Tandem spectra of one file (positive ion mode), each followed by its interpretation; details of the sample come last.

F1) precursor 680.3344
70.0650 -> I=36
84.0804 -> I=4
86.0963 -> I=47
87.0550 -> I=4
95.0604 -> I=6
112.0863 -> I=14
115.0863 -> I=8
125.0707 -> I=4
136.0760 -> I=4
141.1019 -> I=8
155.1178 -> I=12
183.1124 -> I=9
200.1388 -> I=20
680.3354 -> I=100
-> Likely formula C29H45N9O10 ([M+H]+, ion C29H46N9O10+). Likely class: Polypeptides. Retention time: 3.2 min.
Peak formulas, by exact mass: 70.0650 C4H8N+; 84.0804 C5H10N+; 86.0963 C5H12N+; 87.0550 C3H7N2O+; 95.0604 C5H7N2+; 112.0863 C5H10N3+; 115.0863 C5H11N2O+; 125.0707 C6H9N2O+; 136.0760 C8H10NO+; 141.1019 C7H13N2O+; 155.1178 C8H15N2O+; 183.1124 C9H15N2O2+; 200.1388 C9H18N3O2+; 680.3354 C29H46N9O10+ precursor
Candidates for C29H45N9O10 [M+H]+, with the chance of each: 11% CC(C)CC(NC(=O)C(N)CC(N)=O)C(=O)NC(CCCNC(=N)N)C(=O)NC(CC(=O)O)C(=O)NC(Cc1ccc(O)cc1)C(=O)O (in silico); 3% CC(C)CC(NC(=O)C(N)CC(N)=O)C(=O)NC(CC(=O)O)C(=O)NC(CCCNC(=N)N)C(=O)NC(Cc1ccc(O)cc1)C(=O)O (in silico); 86% not listed

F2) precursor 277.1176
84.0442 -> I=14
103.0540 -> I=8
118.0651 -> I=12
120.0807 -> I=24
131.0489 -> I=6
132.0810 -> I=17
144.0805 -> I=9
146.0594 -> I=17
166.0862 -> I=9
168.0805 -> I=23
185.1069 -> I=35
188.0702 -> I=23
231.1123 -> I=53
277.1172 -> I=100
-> Likely formula C14H16N2O4 ([M+H]+, ion C14H17N2O4+). Retention time: 3.2 min.
Peak formulas, by exact mass: 84.0442 C4H6NO+; 103.0540 C8H7+; 118.0651 C8H8N+; 120.0807 C8H10N+; 131.0489 C9H7O+; 132.0810 C9H10N+; 144.0805 C10H10N+; 146.0594 C9H8NO+; 166.0862 C9H12NO2+; 168.0805 C12H10N+; 185.1069 C12H13N2+; 188.0702 C11H10NO2+; 231.1123 C13H15N2O2+; 277.1172 C14H17N2O4+ precursor
Candidates for C14H16N2O4 [M+H]+, with the chance of each: 9% N#CCCC(NC(Cc1ccccc1)C(=O)O)C(=O)O (in silico); 4% 2-(1-carboxyethylamino)-3-(1H-indol-3-yl)propanoic acid, CC(NC(Cc1c[nH]c2ccccc12)C(=O)O)C(=O)O; 87% not listed

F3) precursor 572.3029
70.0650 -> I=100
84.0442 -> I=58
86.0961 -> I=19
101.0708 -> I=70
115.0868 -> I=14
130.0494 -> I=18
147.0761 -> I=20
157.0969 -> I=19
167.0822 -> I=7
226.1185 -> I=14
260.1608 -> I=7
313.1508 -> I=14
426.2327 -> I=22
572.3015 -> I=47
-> Likely formula C24H41N7O9 ([M+H]+, ion C24H42N7O9+). Likely class: Polypeptides. Retention time: 3.2 min.
Peak formulas, by exact mass: 70.0650 C4H8N+; 84.0442 C4H6NO+; 86.0961 C5H12N+; 101.0708 C4H9N2O+; 115.0868 C5H11N2O+; 130.0494 C5H8NO3+; 147.0761 C5H11N2O3+; 157.0969 C7H13N2O2+; 167.0822 C8H11N2O2+; 226.1185 C10H16N3O3+; 313.1508 C13H21N4O5+; 426.2327 C19H32N5O6+; 572.3015 C24H42N7O9+ precursor

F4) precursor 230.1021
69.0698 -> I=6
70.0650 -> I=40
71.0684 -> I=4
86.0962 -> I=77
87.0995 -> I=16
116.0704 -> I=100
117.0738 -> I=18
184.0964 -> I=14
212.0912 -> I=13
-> Likely formula C10H15NO5 ([M+H]+, ion C10H16NO5+). Likely class: Carboxylic acids and derivatives. Retention time: 3.2 min.
Peak formulas, by exact mass: 69.0698 C5H9+; 70.0650 C4H8N+; 86.0962 C5H12N+; 116.0704 C5H10NO2+; 184.0964 C9H14NO3+; 212.0912 C10H14NO4+
Candidates for C10H15NO5 [M+H]+, with the chance of each: 16% 1-(4-carboxybutanoyl)pyrrolidine-2-carboxylic acid, O=C(O)CCCC(=O)N1CCCC1C(=O)O; 16% CC(CC(=O)O)C(=O)N1CCCC1C(=O)O; 16% 1-[(3R)-3-carboxybutanoyl]pyrrolidine-2-carboxylic acid, CC(CC(=O)N1CCCC1C(=O)O)C(=O)O; 52% not listed

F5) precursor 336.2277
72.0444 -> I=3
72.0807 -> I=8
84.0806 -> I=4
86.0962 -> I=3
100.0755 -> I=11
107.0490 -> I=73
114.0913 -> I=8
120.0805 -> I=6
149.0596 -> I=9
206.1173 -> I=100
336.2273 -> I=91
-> Likely formula C18H29N3O3 ([M+H]+, ion C18H30N3O3+). Likely class: Phenols. Retention time: 3.2 min.
Peak formulas, by exact mass: 72.0807 C4H10N+; 100.0755 C5H10NO+; 107.0490 C7H7O+; 114.0913 C6H12NO+; 120.0805 C8H10N+; 149.0596 C9H9O2+; 206.1173 C12H16NO2+; 336.2273 C18H30N3O3+ precursor
Candidates for C18H29N3O3 [M+H]+, with the chance of each: 20% CC(=O)NCCCCNCCCNC(=O)CCc1ccc(O)cc1 (in silico); 3% CC(=O)NCCCNCCCCNC(=O)CCc1ccc(O)cc1 (in silico); 77% not listed

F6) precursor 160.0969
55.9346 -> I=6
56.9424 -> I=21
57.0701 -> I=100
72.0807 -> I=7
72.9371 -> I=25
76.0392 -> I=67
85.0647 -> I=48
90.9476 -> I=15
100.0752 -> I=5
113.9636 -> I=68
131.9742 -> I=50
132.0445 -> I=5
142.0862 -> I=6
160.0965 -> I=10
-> Likely formula C7H13NO3 ([M+H]+, ion C7H14NO3+). Retention time: 3.2 min.
Peak formulas, by exact mass: 57.0701 C4H9+; 72.0807 C4H10N+; 76.0392 C2H6NO2+; 85.0647 C5H9O+; 100.0752 C5H10NO+; 142.0862 C7H12NO2+; 160.0965 C7H14NO3+ precursor
Candidates for C7H13NO3 [M+H]+, with the chance of each: 9% Isovalerylglycine, CC(C)CC(=O)NCC(=O)O; 7% Gly-C5:0, CCCCC(=O)NCC(=O)O; 6% 2-methylbutyrylglycine, CCC(C)C(=O)NCC(=O)O; 78% not listed

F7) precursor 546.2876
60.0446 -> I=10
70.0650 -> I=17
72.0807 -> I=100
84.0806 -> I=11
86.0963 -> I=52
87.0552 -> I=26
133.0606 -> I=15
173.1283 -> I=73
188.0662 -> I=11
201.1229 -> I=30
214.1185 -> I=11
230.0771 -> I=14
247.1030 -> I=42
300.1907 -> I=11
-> Likely formula C22H39N7O9 ([M+H]+, ion C22H40N7O9+). Likely class: Carboxylic acids and derivatives. Retention time: 3.2 min.
Peak formulas, by exact mass: 60.0446 C2H6NO+; 70.0650 C4H8N+; 72.0807 C4H10N+; 84.0806 C5H10N+; 86.0963 C5H12N+; 87.0552 C3H7N2O+; 133.0606 C4H9N2O3+; 173.1283 C8H17N2O2+; 188.0662 C6H10N3O4+; 201.1229 C9H17N2O3+; 214.1185 C9H16N3O3+; 247.1030 C8H15N4O5+; 300.1907 C14H26N3O4+

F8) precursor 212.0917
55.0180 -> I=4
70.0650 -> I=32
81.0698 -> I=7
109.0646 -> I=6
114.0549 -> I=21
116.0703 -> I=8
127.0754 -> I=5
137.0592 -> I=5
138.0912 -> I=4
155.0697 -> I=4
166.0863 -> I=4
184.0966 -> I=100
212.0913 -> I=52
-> Ion formula C10H14NO4+; adduct and structure open. Retention time: 3.2 min.
Peak formulas, by exact mass: 70.0650 C4H8N+; 81.0698 C6H9+; 109.0646 C7H9O+; 114.0549 C5H8NO2+; 116.0703 C5H10NO2+; 127.0754 C7H11O2+; 137.0592 C8H9O2+; 155.0697 C8H11O3+; 184.0966 C9H14NO3+; 212.0913 C10H14NO4+ precursor

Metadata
Organism: Mus musculus
MS platform: Q Exactive
Study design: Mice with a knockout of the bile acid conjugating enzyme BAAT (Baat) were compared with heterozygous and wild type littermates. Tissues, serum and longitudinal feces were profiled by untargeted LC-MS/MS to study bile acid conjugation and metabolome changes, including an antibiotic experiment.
Extract: 70% methanol
Material: feces
Title: BAAT knockout mouse metabolome
Tags: Mouse, bile acid, BAAT
Accession: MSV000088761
